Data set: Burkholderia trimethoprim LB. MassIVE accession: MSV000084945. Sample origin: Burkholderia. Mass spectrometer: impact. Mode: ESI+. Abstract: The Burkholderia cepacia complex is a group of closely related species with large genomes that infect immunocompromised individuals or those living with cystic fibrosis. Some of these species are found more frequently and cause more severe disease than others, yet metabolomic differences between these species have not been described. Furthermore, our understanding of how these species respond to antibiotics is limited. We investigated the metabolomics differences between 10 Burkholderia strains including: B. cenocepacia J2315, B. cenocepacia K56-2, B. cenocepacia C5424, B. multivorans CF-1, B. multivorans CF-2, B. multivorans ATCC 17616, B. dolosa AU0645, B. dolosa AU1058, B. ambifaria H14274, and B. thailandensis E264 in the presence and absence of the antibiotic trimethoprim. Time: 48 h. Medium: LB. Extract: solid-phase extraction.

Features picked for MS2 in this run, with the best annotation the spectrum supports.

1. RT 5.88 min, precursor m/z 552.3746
70.065 = 41% C4H8N+ / 86.096 = 17% C5H12N+ / 183.149 = 43% / 184.152 = 4%
211.144 = 32% C11H19N2O2+ / 229.154 = 72% C11H21N2O3+ / 230.158 = 9% / 324.228 = 8% C17H30N3O3+
342.238 = 5% C17H32N3O4+ / 552.375 = 100% C28H50N5O6+ precursor
-> Ion C28H50N5O6+, likely [M+H]+ of C28H49N5O6; structure open. Class: Carboxylic acids and derivatives.
Ranked candidates for C28H49N5O6 [M+H]+: CC(C)CC(N)C(=O)N1CCCC1C(=O)NC(CC(C)C)C(=O)N1CCCC1C(=O)NC(CC(C)C)C(=O)O (23%) | CCC(C)C(N)C(=O)N1CCCC1C(=O)NC(C(=O)N1CCCC1C(=O)NC(C(=O)O)C(C)CC)C(C)CC (in silico) (8%) | not listed (69%)

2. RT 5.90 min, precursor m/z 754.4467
70.065 = 32% C4H8N+ / 169.133 = 32% C9H17N2O+ / 197.128 = 74% C10H17N2O2+ / 215.139 = 61% C10H19N2O3+
263.139 = 73% C14H19N2O3+ / 296.197 = 62% C15H26N3O3+ / 340.162 = 22% C14H22N5O5+ / 360.191 = 100%
653.360 = 32% C34H49N6O7+ / 754.448 = 97% C39H60N7O8+ precursor
-> Ion C39H60N7O8+, likely [M+H]+ of C39H59N7O8; structure open. Class: Polypeptides.
Ranked candidates for C39H59N7O8 [M+H]+: CC(C)C(N)C(=O)N1CCCC1C(=O)NC(C(=O)NC(C(=O)N1CCCC1C(=O)N1CCCC1C(=O)NC(Cc1ccccc1)C(=O)O)C(C)C)C(C)C (in silico) (12%) | not listed (88%)

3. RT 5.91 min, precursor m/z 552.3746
70.065 = 38% C4H8N+ / 86.096 = 17% C5H12N+ / 183.149 = 41% / 184.152 = 4%
211.144 = 31% C11H19N2O2+ / 229.154 = 72% C11H21N2O3+ / 230.157 = 9% / 324.227 = 8% C17H30N3O3+
342.238 = 5% C17H32N3O4+ / 552.374 = 100% C28H50N5O6+ precursor
-> Ion C28H50N5O6+, likely [M+H]+ of C28H49N5O6; structure open. Class: Carboxylic acids and derivatives.
Ranked candidates for C28H49N5O6 [M+H]+: CC(C)CC(N)C(=O)N1CCCC1C(=O)NC(CC(C)C)C(=O)N1CCCC1C(=O)NC(CC(C)C)C(=O)O (23%) | CCC(C)C(N)C(=O)N1CCCC1C(=O)NC(C(=O)N1CCCC1C(=O)NC(C(=O)O)C(C)CC)C(C)CC (in silico) (8%) | not listed (69%)

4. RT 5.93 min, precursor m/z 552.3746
70.065 = 38% C4H8N+ / 86.096 = 16% C5H12N+ / 183.149 = 41% / 184.152 = 4%
211.144 = 30% C11H19N2O2+ / 229.154 = 69% C11H21N2O3+ / 230.157 = 8% / 324.227 = 8% C17H30N3O3+
342.238 = 5% C17H32N3O4+ / 552.375 = 100% C28H50N5O6+ precursor
-> Ion C28H50N5O6+, likely [M+H]+ of C28H49N5O6; structure open. Class: Carboxylic acids and derivatives.
Ranked candidates for C28H49N5O6 [M+H]+: CC(C)CC(N)C(=O)N1CCCC1C(=O)NC(CC(C)C)C(=O)N1CCCC1C(=O)NC(CC(C)C)C(=O)O (33%) | CCC(C)C(N)C(=O)N1CCCC1C(=O)NC(C(=O)N1CCCC1C(=O)NC(C(=O)O)C(C)CC)C(C)CC (in silico) (10%) | not listed (57%)

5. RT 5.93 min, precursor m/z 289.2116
82.065 = 9% / 84.081 = 32% C5H10N+ / 100.075 = 100% C5H10NO+ / 101.079 = 6%
128.070 = 15% C6H10NO2+ / 130.086 = 20% C6H12NO2+ / 145.097 = 29% C6H13N2O2+ / 163.107 = 99% C6H15N2O3+
164.110 = 6% / 289.212 = 90% C14H29N2O4+ precursor
-> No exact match. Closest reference: Lys-C8:0, CCCCCCCC(=O)NC(CCCCN)C(=O)O ([M+H]+ 273.2173), shifted by +15.9949 (+O). (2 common, 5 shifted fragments) That gives C14H28N2O4 ([M+H]+). Treat the relationship as a lead only.

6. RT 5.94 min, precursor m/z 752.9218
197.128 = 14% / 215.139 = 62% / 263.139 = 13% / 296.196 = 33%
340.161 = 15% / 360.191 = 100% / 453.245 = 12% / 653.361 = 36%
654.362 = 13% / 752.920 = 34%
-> Unknown.

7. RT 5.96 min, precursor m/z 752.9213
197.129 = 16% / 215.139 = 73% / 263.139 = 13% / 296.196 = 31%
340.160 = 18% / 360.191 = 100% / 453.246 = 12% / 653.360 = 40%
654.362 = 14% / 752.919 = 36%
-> Unknown.

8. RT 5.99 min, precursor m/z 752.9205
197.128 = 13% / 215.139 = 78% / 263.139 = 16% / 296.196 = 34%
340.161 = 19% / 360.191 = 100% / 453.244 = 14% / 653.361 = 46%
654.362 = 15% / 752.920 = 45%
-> Not annotated.

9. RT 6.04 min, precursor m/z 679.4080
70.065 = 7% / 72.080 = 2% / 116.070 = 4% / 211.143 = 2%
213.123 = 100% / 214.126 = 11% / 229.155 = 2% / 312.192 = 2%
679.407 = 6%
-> Unassigned.

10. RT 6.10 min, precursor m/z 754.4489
70.065 = 16% C4H8N+ / 169.133 = 30% C9H17N2O+ / 197.128 = 76% C10H17N2O2+ / 215.139 = 15% C10H19N2O3+
263.138 = 69% C14H19N2O3+ / 264.142 = 10% / 296.196 = 63% C15H26N3O3+ / 360.191 = 100%
361.194 = 20% / 754.448 = 88% C39H60N7O8+ precursor
-> Ion C39H60N7O8+, likely [M+H]+ of C39H59N7O8; structure open. Class: Polypeptides.
Ranked candidates for C39H59N7O8 [M+H]+: CC(C)C(N)C(=O)N1CCCC1C(=O)NC(C(=O)NC(C(=O)N1CCCC1C(=O)N1CCCC1C(=O)NC(Cc1ccccc1)C(=O)O)C(C)C)C(C)C (in silico) (12%) | not listed (88%)

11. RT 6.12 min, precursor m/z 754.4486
70.065 = 17% C4H8N+ / 169.133 = 27% C9H17N2O+ / 197.128 = 76% C10H17N2O2+ / 215.139 = 17% C10H19N2O3+
263.138 = 72% C14H19N2O3+ / 296.196 = 61% C15H26N3O3+ / 297.200 = 11% / 360.191 = 100%
361.194 = 21% / 754.449 = 94% C39H60N7O8+ precursor
-> Ion C39H60N7O8+, likely [M+H]+ of C39H59N7O8; structure open. Class: Polypeptides.
Ranked candidates for C39H59N7O8 [M+H]+: CC(C)C(N)C(=O)N1CCCC1C(=O)NC(C(=O)NC(C(=O)N1CCCC1C(=O)N1CCCC1C(=O)NC(Cc1ccccc1)C(=O)O)C(C)C)C(C)C (in silico) (12%) | not listed (88%)

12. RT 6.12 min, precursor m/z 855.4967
197.128 = 17% C10H17N2O2+ / 229.154 = 11% C11H21N2O3+ / 263.138 = 42% C14H19N2O3+ / 296.196 = 14% C15H26N3O3+
298.175 = 46% / 360.191 = 98% / 361.194 = 18% / 369.249 = 11%
397.244 = 48% / 855.496 = 100% C43H67N8O10+ precursor
-> Ion C43H67N8O10+, likely [M+H]+ of C43H66N8O10; structure open.
Ranked candidates for C43H66N8O10 [M+H]+: CC(C)C(NC(=O)C(NC(=O)C1CCCN1C(=O)C(N)C(C)O)C(C)C)C(=O)NC(C(=O)N1CCCC1C(=O)N1CCCC1C(=O)NC(Cc1ccccc1)C(=O)O)C(C)C (46%) | not listed (54%)

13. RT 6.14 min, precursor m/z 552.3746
70.065 = 33% C4H8N+ / 86.096 = 17% C5H12N+ / 183.149 = 46% / 184.152 = 5%
211.144 = 37% C11H19N2O2+ / 229.154 = 78% C11H21N2O3+ / 230.157 = 11% / 324.227 = 10% C17H30N3O3+
342.238 = 6% C17H32N3O4+ / 552.376 = 100% C28H50N5O6+ precursor
-> Ion C28H50N5O6+, likely [M+H]+ of C28H49N5O6; structure open. Class: Carboxylic acids and derivatives.
Ranked candidates for C28H49N5O6 [M+H]+: CC(C)CC(N)C(=O)N1CCCC1C(=O)NC(CC(C)C)C(=O)N1CCCC1C(=O)NC(CC(C)C)C(=O)O (33%) | CCC(C)C(N)C(=O)N1CCCC1C(=O)NC(C(=O)N1CCCC1C(=O)NC(C(=O)O)C(C)CC)C(C)CC (in silico) (10%) | not listed (57%)

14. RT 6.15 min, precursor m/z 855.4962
197.128 = 16% C10H17N2O2+ / 199.107 = 10% C9H15N2O3+ / 263.138 = 42% C14H19N2O3+ / 296.197 = 14% C15H26N3O3+
298.175 = 47% / 360.191 = 100% / 361.195 = 19% / 369.250 = 11%
397.244 = 46% / 855.495 = 99% C43H67N8O10+ precursor
-> Ion C43H67N8O10+, likely [M+H]+ of C43H66N8O10; structure open. Class: Polypeptides.
Ranked candidates for C43H66N8O10 [M+H]+: CC(C)C(NC(=O)C(NC(=O)C1CCCN1C(=O)C(N)C(C)O)C(C)C)C(=O)NC(C(=O)N1CCCC1C(=O)N1CCCC1C(=O)NC(Cc1ccccc1)C(=O)O)C(C)C (46%) | not listed (54%)

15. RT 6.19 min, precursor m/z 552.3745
70.065 = 32% C4H8N+ / 86.096 = 16% C5H12N+ / 183.149 = 42% / 184.152 = 5%
211.144 = 33% C11H19N2O2+ / 229.154 = 71% C11H21N2O3+ / 230.157 = 9% / 324.227 = 10% C17H30N3O3+
342.238 = 6% C17H32N3O4+ / 552.376 = 100% C28H50N5O6+ precursor
-> Ion C28H50N5O6+, likely [M+H]+ of C28H49N5O6; structure open.
Ranked candidates for C28H49N5O6 [M+H]+: CC(C)CC(N)C(=O)N1CCCC1C(=O)NC(CC(C)C)C(=O)N1CCCC1C(=O)NC(CC(C)C)C(=O)O (33%) | CCC(C)C(N)C(=O)N1CCCC1C(=O)NC(C(=O)N1CCCC1C(=O)NC(C(=O)O)C(C)CC)C(C)CC (in silico) (10%) | not listed (57%)

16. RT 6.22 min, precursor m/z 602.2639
70.065 = 92% C4H8N+ / 116.070 = 41% C5H10NO2+ / 167.081 = 25% C8H11N2O2+ / 217.133 = 100% C13H17N2O+
229.154 = 20% C11H21N2O3+ / 245.127 = 21% C14H17N2O2+ / 263.138 = 19% C14H19N2O3+ / 360.191 = 75%
487.200 = 41% C24H31N4O5S+ / 602.263 = 50% C29H40N5O7S+ precursor
-> Ion C29H40N5O7S+, likely [M+H]+ of C29H39N5O7S; structure open. Class: Polypeptides.
Ranked candidates for C29H39N5O7S [M+H]+: CSCCC(NC(=O)C1CCC(=O)N1)C(=O)N1CCCC1C(=O)NC(Cc1ccccc1)C(=O)N1CCCC1C(=O)O (in silico) (17%) | not listed (83%)

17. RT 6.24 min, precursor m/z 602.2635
70.065 = 86% C4H8N+ / 116.070 = 44% C5H10NO2+ / 167.081 = 25% C8H11N2O2+ / 217.133 = 100% C13H17N2O+
245.128 = 27% C14H17N2O2+ / 340.132 = 20% C15H22N3O4S+ / 360.191 = 64% / 459.205 = 22% C23H31N4O4S+
487.200 = 43% C24H31N4O5S+ / 602.262 = 48% C29H40N5O7S+ precursor
-> Ion C29H40N5O7S+, likely [M+H]+ of C29H39N5O7S; structure open. Class: Polypeptides.
Ranked candidates for C29H39N5O7S [M+H]+: CSCCC(NC(=O)C1CCC(=O)N1)C(=O)N1CCCC1C(=O)NC(Cc1ccccc1)C(=O)N1CCCC1C(=O)O (in silico) (17%) | not listed (83%)

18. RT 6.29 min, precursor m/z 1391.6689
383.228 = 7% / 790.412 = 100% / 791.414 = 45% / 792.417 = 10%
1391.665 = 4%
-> Not annotated.

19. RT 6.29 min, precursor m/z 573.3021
70.065 = 49% C4H8N+ / 116.070 = 9% C5H10NO2+ / 155.081 = 17% C7H11N2O2+ / 198.087 = 18% C8H12N3O3+
217.132 = 10% C13H17N2O+ / 229.154 = 100% C11H21N2O3+ / 345.154 = 16% C17H21N4O4+ / 383.228 = 14% C18H31N4O5+
461.274 = 10% C24H37N4O5+ / 573.302 = 13% C28H41N6O7+ precursor
-> Ion C28H41N6O7+, likely [M+H]+ of C28H40N6O7; structure open.

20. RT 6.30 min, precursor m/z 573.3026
70.065 = 55% C4H8N+ / 155.081 = 15% C7H11N2O2+ / 198.087 = 16% C8H12N3O3+ / 217.133 = 18% C13H17N2O+
229.154 = 100% C11H21N2O3+ / 230.156 = 13% / 345.156 = 21% C17H21N4O4+ / 383.228 = 10% C18H31N4O5+
461.274 = 11% C24H37N4O5+ / 573.302 = 20% C28H41N6O7+ precursor
-> Ion C28H41N6O7+, likely [M+H]+ of C28H40N6O7; structure open.

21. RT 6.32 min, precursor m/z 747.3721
70.065 = 39% C4H8N+ / 86.096 = 25% C5H12N+ / 116.070 = 18% C5H10NO2+ / 229.154 = 14% C11H21N2O3+
233.128 = 100% C13H17N2O2+ / 234.131 = 13% / 261.123 = 24% C14H17N2O3+ / 376.186 = 47% C19H26N3O5+
632.306 = 23% C34H42N5O7+ / 747.369 = 29% C39H51N6O9+ precursor
-> Ion C39H51N6O9+, likely [M+H]+ of C39H50N6O9; structure open.
Ranked candidates for C39H50N6O9 [M+H]+: CC(C)CC(NC(=O)C(Cc1ccccc1)NC(=O)C1CCC(=O)N1)C(=O)N1CCCC1C(=O)NC(Cc1ccc(O)cc1)C(=O)N1CCCC1C(=O)O (in silico) (16%) | not listed (84%)

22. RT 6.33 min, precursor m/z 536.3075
70.065 = 25% C4H8N+ / 86.096 = 11% C5H12N+ / 116.070 = 8% C5H10NO2+ / 183.149 = 7%
215.138 = 7% C10H19N2O3+ / 229.155 = 58% C11H21N2O3+ / 230.157 = 7% / 326.207 = 100% C16H28N3O4+
327.209 = 14% / 536.312 = 20% C26H42N5O7+ precursor
-> Ion C26H42N5O7+, likely [M+H]+ of C26H41N5O7; structure open. Class: Polypeptides.
Ranked candidates for C26H41N5O7 [M+H]+: CC(C)CC(NC(=O)C1CCCN1C(=O)C1CCCN1C(=O)C(NC(=O)C1CCC(=O)N1)C(C)C)C(=O)O (in silico) (8%) | CCC(C)C(NC(=O)C1CCCN1C(=O)C1CCCN1C(=O)C(NC(=O)C1CCC(=O)N1)C(C)C)C(=O)O (in silico) (5%) | not listed (87%)

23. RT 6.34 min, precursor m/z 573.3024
70.065 = 50% C4H8N+ / 127.086 = 9% C6H11N2O+ / 155.081 = 14% C7H11N2O2+ / 198.088 = 17%
217.133 = 16% C13H17N2O+ / 229.154 = 100% C11H21N2O3+ / 230.158 = 14% / 317.159 = 13%
345.156 = 23% / 573.301 = 16% C28H41N6O7+ precursor
-> Ion C28H41N6O7+, likely [M+H]+ of C28H40N6O7; structure open.

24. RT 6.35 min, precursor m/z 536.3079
70.065 = 28% C4H8N+ / 86.096 = 7% C5H12N+ / 116.070 = 5% C5H10NO2+ / 183.150 = 4%
229.154 = 49% C11H21N2O3+ / 230.158 = 7% / 308.159 = 4% / 326.206 = 100% C16H28N3O4+
327.210 = 18% / 536.311 = 7% C26H42N5O7+ precursor
-> Ion C26H42N5O7+, likely [M+H]+ of C26H41N5O7; structure open. Class: Polypeptides.
Ranked candidates for C26H41N5O7 [M+H]+: CC(C)CC(NC(=O)C1CCCN1C(=O)C1CCCN1C(=O)C(NC(=O)C1CCC(=O)N1)C(C)C)C(=O)O (in silico) (8%) | CCC(C)C(NC(=O)C1CCCN1C(=O)C1CCCN1C(=O)C(NC(=O)C1CCC(=O)N1)C(C)C)C(=O)O (in silico) (5%) | not listed (87%)

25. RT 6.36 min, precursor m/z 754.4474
70.065 = 31% C4H8N+ / 169.133 = 26% C9H17N2O+ / 195.112 = 10% C10H15N2O2+ / 197.128 = 79% C10H17N2O2+
229.155 = 19% C11H21N2O3+ / 263.139 = 73% C14H19N2O3+ / 296.196 = 61% C15H26N3O3+ / 360.191 = 96%
361.195 = 21% / 754.447 = 100% C39H60N7O8+ precursor
-> Composition C39H60N7O8+; not identified further. Class: Polypeptides.

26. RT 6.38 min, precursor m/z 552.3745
70.065 = 64% C4H8N+ / 86.096 = 19% C5H12N+ / 136.076 = 7% C8H10NO+ / 183.149 = 55%
211.144 = 37% C11H19N2O2+ / 229.154 = 89% C11H21N2O3+ / 230.113 = 27% C9H16N3O4+ / 230.157 = 10%
324.228 = 9% C17H30N3O3+ / 552.375 = 100% C28H50N5O6+ precursor
-> Ion C28H50N5O6+, likely [M+H]+ of C28H49N5O6; structure open.
Ranked candidates for C28H49N5O6 [M+H]+: CC(C)CC(N)C(=O)N1CCCC1C(=O)NC(CC(C)C)C(=O)N1CCCC1C(=O)NC(CC(C)C)C(=O)O (23%) | CCC(C)C(N)C(=O)N1CCCC1C(=O)NC(C(=O)N1CCCC1C(=O)NC(C(=O)O)C(C)CC)C(C)CC (in silico) (8%) | not listed (69%)

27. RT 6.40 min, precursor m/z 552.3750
70.065 = 75% C4H8N+ / 86.096 = 23% C5H12N+ / 155.081 = 6% C7H11N2O2+ / 183.149 = 58%
211.144 = 40% C11H19N2O2+ / 229.154 = 100% C11H21N2O3+ / 230.113 = 13% C9H16N3O4+ / 230.157 = 11%
324.227 = 9% C17H30N3O3+ / 552.374 = 98% C28H50N5O6+ precursor
-> Ion C28H50N5O6+, likely [M+H]+ of C28H49N5O6; structure open.
Ranked candidates for C28H49N5O6 [M+H]+: CC(C)CC(N)C(=O)N1CCCC1C(=O)NC(CC(C)C)C(=O)N1CCCC1C(=O)NC(CC(C)C)C(=O)O (23%) | CCC(C)C(N)C(=O)N1CCCC1C(=O)NC(C(=O)N1CCCC1C(=O)NC(C(=O)O)C(C)CC)C(C)CC (in silico) (8%) | not listed (69%)

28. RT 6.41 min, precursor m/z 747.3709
70.065 = 33% C4H8N+ / 86.096 = 22% C5H12N+ / 116.070 = 12% C5H10NO2+ / 233.128 = 100% C13H17N2O2+
234.131 = 12% / 261.123 = 25% C14H17N2O3+ / 376.186 = 52% C19H26N3O5+ / 632.307 = 32% C34H42N5O7+
633.308 = 11% / 747.371 = 24% C39H51N6O9+ precursor
-> Ion C39H51N6O9+, likely [M+H]+ of C39H50N6O9; structure open. Class: Polypeptides.
Ranked candidates for C39H50N6O9 [M+H]+: CC(C)CC(NC(=O)C(Cc1ccccc1)NC(=O)C1CCC(=O)N1)C(=O)N1CCCC1C(=O)NC(Cc1ccc(O)cc1)C(=O)N1CCCC1C(=O)O (in silico) (16%) | not listed (84%)

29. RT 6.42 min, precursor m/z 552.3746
70.065 = 74% C4H8N+ / 86.096 = 27% C5H12N+ / 183.149 = 61% / 184.152 = 7%
211.144 = 41% C11H19N2O2+ / 229.154 = 100% C11H21N2O3+ / 230.158 = 10% / 324.228 = 9% C17H30N3O3+
329.182 = 8% C14H25N4O5+ / 552.375 = 99% C28H50N5O6+ precursor
-> Ion C28H50N5O6+, likely [M+H]+ of C28H49N5O6; structure open. Class: Carboxylic acids and derivatives.
Ranked candidates for C28H49N5O6 [M+H]+: CC(C)CC(N)C(=O)N1CCCC1C(=O)NC(CC(C)C)C(=O)N1CCCC1C(=O)NC(CC(C)C)C(=O)O (23%) | CCC(C)C(N)C(=O)N1CCCC1C(=O)NC(C(=O)N1CCCC1C(=O)NC(C(=O)O)C(C)CC)C(C)CC (in silico) (8%) | not listed (69%)

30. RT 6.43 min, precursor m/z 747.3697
70.065 = 33% C4H8N+ / 86.096 = 21% C5H12N+ / 116.070 = 12% C5H10NO2+ / 233.128 = 100% C13H17N2O2+
234.132 = 12% / 261.123 = 26% C14H17N2O3+ / 376.186 = 48% C19H26N3O5+ / 632.307 = 28% C34H42N5O7+
633.309 = 11% / 747.370 = 26% C39H51N6O9+ precursor
-> Ion C39H51N6O9+, likely [M+H]+ of C39H50N6O9; structure open. Class: Polypeptides.
Ranked candidates for C39H50N6O9 [M+H]+: CC(C)CC(NC(=O)C(Cc1ccccc1)NC(=O)C1CCC(=O)N1)C(=O)N1CCCC1C(=O)NC(Cc1ccc(O)cc1)C(=O)N1CCCC1C(=O)O (in silico) (16%) | not listed (84%)

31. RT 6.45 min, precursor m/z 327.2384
70.065 = 25% C4H8N+ / 86.097 = 5% C5H12N+ / 115.085 = 5% / 116.070 = 27% C5H10NO2+
158.092 = 9% C6H12N3O2+ / 175.119 = 5% C6H15N4O2+ / 183.149 = 5% / 211.143 = 5% C11H19N2O2+
327.238 = 100% C16H31N4O3+ precursor
-> Ion C16H31N4O3+, likely [M+H]+ of C16H30N4O3; structure open. Class: Carboxylic acids and derivatives.

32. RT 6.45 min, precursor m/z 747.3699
70.065 = 32% C4H8N+ / 86.096 = 22% C5H12N+ / 116.070 = 12% C5H10NO2+ / 233.128 = 100% C13H17N2O2+
234.131 = 13% / 261.123 = 27% C14H17N2O3+ / 376.186 = 53% C19H26N3O5+ / 632.306 = 28% C34H42N5O7+
633.309 = 11% / 747.369 = 20% C39H51N6O9+ precursor
-> Ion C39H51N6O9+, likely [M+H]+ of C39H50N6O9; structure open. Class: Polypeptides.
Ranked candidates for C39H50N6O9 [M+H]+: CC(C)CC(NC(=O)C(Cc1ccccc1)NC(=O)C1CCC(=O)N1)C(=O)N1CCCC1C(=O)NC(Cc1ccc(O)cc1)C(=O)N1CCCC1C(=O)O (in silico) (16%) | not listed (84%)

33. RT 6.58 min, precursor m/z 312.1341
146.060 = 8% C9H8NO+ / 156.081 = 37% C11H10N+ / 168.081 = 6% C12H10N+ / 188.070 = 7% C11H10NO2+
194.097 = 11% C14H12N+ / 222.092 = 4% / 223.087 = 5% C14H11N2O+ loss of C3H7NO2 / 295.108 = 39% C17H15N2O3+ loss of NH3
296.110 = 9% / 312.134 = 100% C17H18N3O3+ precursor
-> Composition C17H18N3O3+; not identified further.

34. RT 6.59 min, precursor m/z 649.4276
70.065 = 26% C4H8N+ / 86.096 = 14% C5H12N+ / 116.070 = 18% C5H10NO2+ / 183.149 = 96%
211.144 = 93% C11H19N2O2+ / 229.154 = 13% C11H21N2O3+ / 244.129 = 14% C10H18N3O4+ / 306.217 = 12% C17H28N3O2+
326.207 = 13% C16H28N3O4+ / 649.426 = 100% C33H57N6O7+ precursor
-> Ion C33H57N6O7+, likely [M+H]+ of C33H56N6O7; structure open.

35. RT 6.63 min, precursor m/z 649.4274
70.065 = 28% C4H8N+ / 86.096 = 15% C5H12N+ / 116.071 = 19% C5H10NO2+ / 183.149 = 97%
184.152 = 12% / 211.143 = 100% C11H19N2O2+ / 229.154 = 16% C11H21N2O3+ / 306.217 = 13% C17H28N3O2+
326.207 = 18% C16H28N3O4+ / 649.426 = 99% C33H57N6O7+ precursor
-> Ion C33H57N6O7+, likely [M+H]+ of C33H56N6O7; structure open. Class: Polypeptides.

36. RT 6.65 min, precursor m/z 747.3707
70.065 = 39% C4H8N+ / 86.096 = 25% C5H12N+ / 116.070 = 13% C5H10NO2+ / 233.128 = 100% C13H17N2O2+
234.131 = 13% / 261.123 = 28% C14H17N2O3+ / 279.134 = 11% / 376.186 = 43% C19H26N3O5+
632.307 = 25% C34H42N5O7+ / 747.369 = 20% C39H51N6O9+ precursor
-> Ion C39H51N6O9+, likely [M+H]+ of C39H50N6O9; structure open. Class: Polypeptides.
Ranked candidates for C39H50N6O9 [M+H]+: CC(C)CC(NC(=O)C(Cc1ccccc1)NC(=O)C1CCC(=O)N1)C(=O)N1CCCC1C(=O)NC(Cc1ccc(O)cc1)C(=O)N1CCCC1C(=O)O (in silico) (16%) | not listed (84%)

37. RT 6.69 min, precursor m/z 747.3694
70.065 = 35% C4H8N+ / 86.096 = 24% C5H12N+ / 116.070 = 12% C5H10NO2+ / 233.128 = 100% C13H17N2O2+
234.131 = 13% / 261.123 = 29% C14H17N2O3+ / 376.186 = 57% C19H26N3O5+ / 632.306 = 33% C34H42N5O7+
633.309 = 12% / 747.369 = 26% C39H51N6O9+ precursor
-> Ion C39H51N6O9+, likely [M+H]+ of C39H50N6O9; structure open. Class: Polypeptides.
Ranked candidates for C39H50N6O9 [M+H]+: CC(C)CC(NC(=O)C(Cc1ccccc1)NC(=O)C1CCC(=O)N1)C(=O)N1CCCC1C(=O)NC(Cc1ccc(O)cc1)C(=O)N1CCCC1C(=O)O (in silico) (16%) | not listed (84%)

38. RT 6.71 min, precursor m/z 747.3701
70.065 = 36% C4H8N+ / 86.096 = 24% C5H12N+ / 116.070 = 12% C5H10NO2+ / 233.128 = 100% C13H17N2O2+
234.131 = 14% / 261.123 = 29% C14H17N2O3+ / 279.134 = 9% / 376.186 = 47% C19H26N3O5+
632.307 = 26% C34H42N5O7+ / 747.369 = 20% C39H51N6O9+ precursor
-> Ion C39H51N6O9+, likely [M+H]+ of C39H50N6O9; structure open.
Ranked candidates for C39H50N6O9 [M+H]+: CC(C)CC(NC(=O)C(Cc1ccccc1)NC(=O)C1CCC(=O)N1)C(=O)N1CCCC1C(=O)NC(Cc1ccc(O)cc1)C(=O)N1CCCC1C(=O)O (in silico) (16%) | not listed (84%)
